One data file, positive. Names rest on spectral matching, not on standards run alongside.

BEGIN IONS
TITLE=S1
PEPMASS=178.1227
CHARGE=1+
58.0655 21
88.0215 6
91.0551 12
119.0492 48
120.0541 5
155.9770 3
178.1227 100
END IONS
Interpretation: Ion formula C11H16NO+; adduct and structure open. tR 292 s.
Structure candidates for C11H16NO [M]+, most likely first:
- 0.29 (3-formylphenyl)methyl-trimethylazanium, C[N+](C)(C)Cc1cccc(C=O)c1
- 0.27 (2-formylphenyl)methyl-trimethylazanium, C[N+](C)(C)Cc1ccccc1C=O
- 0.16 trimethyl(phenacyl)azanium, C[N+](C)(C)CC(=O)c1ccccc1
- 0.04 (4-formylphenyl)methyl-trimethylazanium, C[N+](C)(C)Cc1ccc(C=O)cc1
- 0.24 none of these

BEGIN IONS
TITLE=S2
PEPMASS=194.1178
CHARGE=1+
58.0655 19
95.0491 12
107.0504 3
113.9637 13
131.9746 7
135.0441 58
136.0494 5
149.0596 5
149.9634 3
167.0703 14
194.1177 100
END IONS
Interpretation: C11H16NO2+; most likely C11H15NO2 as [M+H]+. No structure assigned. tR 293 s.

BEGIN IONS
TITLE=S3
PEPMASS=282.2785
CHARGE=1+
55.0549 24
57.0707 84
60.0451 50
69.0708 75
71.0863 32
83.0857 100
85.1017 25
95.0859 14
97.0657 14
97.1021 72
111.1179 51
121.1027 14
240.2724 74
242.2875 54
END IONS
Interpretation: [M+H]+ of C18H35NO. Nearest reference: FA 18:1 amide; the fit is partial. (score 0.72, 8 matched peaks). tR 297 s.

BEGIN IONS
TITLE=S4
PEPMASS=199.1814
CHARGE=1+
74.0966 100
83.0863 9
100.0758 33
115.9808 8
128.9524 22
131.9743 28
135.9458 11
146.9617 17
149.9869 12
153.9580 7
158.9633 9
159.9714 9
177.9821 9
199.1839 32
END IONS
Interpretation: C11H23N2O+; most likely C11H22N2O as [M+H]+. No structure assigned. tR 302 s.
Structure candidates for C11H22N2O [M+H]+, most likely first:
- 0.16 3-cyclohexyl-1,1-diethylurea, CCN(CC)C(=O)NC1CCCCC1
- 0.03 3-(cyclopentylmethyl)-1,1-diethylurea, CCN(CC)C(=O)NCC1CCCC1
- 0.81 none of these

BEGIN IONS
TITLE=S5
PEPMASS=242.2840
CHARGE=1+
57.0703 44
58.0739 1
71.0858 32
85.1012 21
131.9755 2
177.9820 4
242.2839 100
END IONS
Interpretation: Ion formula C16H36N+; adduct and structure open. tR 302 s.

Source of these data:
Instrument: Q-Exactive
Study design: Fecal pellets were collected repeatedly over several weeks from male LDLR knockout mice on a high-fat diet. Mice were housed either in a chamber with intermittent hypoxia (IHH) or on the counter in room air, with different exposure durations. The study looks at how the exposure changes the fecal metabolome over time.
Run type: blank
Title: Mouse Fecal Metabolites
